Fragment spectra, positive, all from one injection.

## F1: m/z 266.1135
[57.0452:15] C2H5N2+;
[74.0715:36];
[96.0555:3] C4H6N3+;
[135.0441:11] C8H7O2+;
[140.0690:4];
[147.0440:6] C9H7O2+;
[164.0704:15] C9H10NO2+;
[175.0388:73] C10H7O3+ (loss of C2H9N3O);
[178.0861:5] C10H12NO2+ (loss of C2H4N2O2);
[192.0653:10] C10H10NO3+ (loss of C2H6N2O);
[206.0810:36] C11H12NO3+ (loss of CH4N2O);
[234.0867:5] C11H12N3O3+ (loss of CH4O);
[248.1031:18] C12H14N3O3+ (loss of H2O);
[252.0912:5];
[266.1133:100] C12H16N3O4+ (precursor)
C12H16N3O4+; most likely C12H15N3O4 as [M+H]+. No structure assigned. (p = 0.94). RT 67 s.

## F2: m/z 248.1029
[128.0453:16] C4H6N3O2+;
[142.0610:100] C5H8N3O2+;
[151.0384:7] C8H7O3+ (loss of C4H7N3);
[248.1028:35] C12H14N3O3+ (precursor)
Tentative composition C12H14N3O3+. (p = 0.74). RT 68 s.

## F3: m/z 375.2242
[72.0810:63] C4H10N+;
[86.0964:32] C5H12N+;
[87.0552:5] C3H7N2O+;
[89.0708:5] C3H9N2O+;
[159.1127:5] C7H15N2O2+;
[173.1283:100] C8H17N2O2+;
[175.1075:42] C7H15N2O3+;
[189.1230:4] C8H17N2O3+;
[201.1228:35] C9H17N2O3+;
[232.1077:10];
[339.2395:9]
C16H31N4O6+; most likely C16H30N4O6 as [M+H]+. No structure assigned. (p = 0.97). RT 70 s.
Structure candidates for C16H30N4O6 [M+H]+, most likely first: CCC(C)C(NC(=O)C(N)CO)C(=O)NC(C(=O)NCC(=O)O)C(C)C (in silico): 7% | CC(C)CC(NC(=O)C(N)CO)C(=O)NC(C(=O)NCC(=O)O)C(C)C (in silico): 5% | other: 88%

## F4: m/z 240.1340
[60.0561:15];
[121.0647:10] C8H9O+;
[149.0598:5] C9H9O2+ (loss of C2H9N3O);
[159.0676:4];
[166.0621:9];
[181.0857:100] C10H13O3+ (loss of CH5N3);
[223.1080:6] C11H15N2O3+ (loss of NH3);
[240.1342:82] C11H18N3O3+ (precursor)
C11H18N3O3+; most likely C11H17N3O3 as [M+H]+. No structure assigned. (p = 0.94). RT 70 s.

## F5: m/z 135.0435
[51.0235:1] C4H3+ (loss of C4H4O2);
[53.0391:1] C4H5+ (loss of C4H2O2);
[67.0294:1];
[67.0545:1];
[67.9247:1];
[77.0387:1] C6H5+ (loss of C2H2O2);
[79.0544:11] C6H7+ (loss of C2O2);
[84.9271:3];
[91.0542:1] C7H7+ (loss of CO2);
[93.0700:1];
[95.0491:4];
[97.0074:1];
[102.9374:2];
[105.0335:3] C7H5O+ (loss of CH2O);
[105.0447:1];
[105.0701:1];
[107.0490:3] C7H7O+ (loss of CO);
[107.0855:2];
[117.0698:2];
[125.9535:4];
[135.0439:100] C8H7O2+ (precursor)
Composition C8H7O2+; not identified further. (p = 0.93). RT 77 s.

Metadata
Source given for the study: environmental samples
Mass spectrometer: Q Exactive
Study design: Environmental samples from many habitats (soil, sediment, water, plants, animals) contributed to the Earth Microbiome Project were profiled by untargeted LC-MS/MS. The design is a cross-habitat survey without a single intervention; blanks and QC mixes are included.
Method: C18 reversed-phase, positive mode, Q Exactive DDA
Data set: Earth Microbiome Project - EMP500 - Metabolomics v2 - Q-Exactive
